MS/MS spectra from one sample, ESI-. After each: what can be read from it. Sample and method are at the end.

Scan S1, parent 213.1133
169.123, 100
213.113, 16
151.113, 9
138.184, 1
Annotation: Ion C11H17O4-, likely [M-H]- of C11H18O4; structure open. Estimated probability 0.94. CE 27.5.
Peak assignments: 151.113 C10H15O- loss of CH2O3; 169.123 C10H17O2- loss of CO2; 213.113 C11H17O4- precursor
Possible structures for C11H18O4 [M-H]- (probability): Piliformic-acid, CCCCCC=C(C(=O)O)C(C)C(=O)O, p=0.15; 2,2'-(3-methylcyclohexane-1,1-diyl)diacetic acid, CC1CCCC(CC(=O)O)(CC(=O)O)C1, p=0.05; other, p=0.80

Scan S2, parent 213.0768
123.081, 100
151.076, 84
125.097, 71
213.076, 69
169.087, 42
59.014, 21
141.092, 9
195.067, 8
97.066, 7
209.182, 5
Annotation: Ion C10H13O5-, likely [M-H]- of C10H14O5; structure open. Estimated probability 0.99. CE 27.5.
Peak assignments: 59.014 C2H3O2- loss of C8H10O3; 97.066 C6H9O- loss of C4H4O4; 123.081 C8H11O- loss of C2H2O4; 125.097 C8H13O- loss of C2O4; 141.092 C8H13O2- loss of C2O3; 151.076 C9H11O2- loss of CH2O3; 169.087 C9H13O3- loss of CO2; 195.067 C10H11O4- loss of H2O; 213.076 C10H13O5- precursor

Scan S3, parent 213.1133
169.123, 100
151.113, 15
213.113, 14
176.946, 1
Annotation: Ion C11H17O4-, likely [M-H]- of C11H18O4; structure open. Estimated probability 1.00. CE 27.5.
Peak assignments: 151.113 C10H15O- loss of CH2O3; 169.123 C10H17O2- loss of CO2; 213.113 C11H17O4- precursor

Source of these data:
Source given for the study: Selaginella moellendorffii
Instrument: Q Exactive
Dataset: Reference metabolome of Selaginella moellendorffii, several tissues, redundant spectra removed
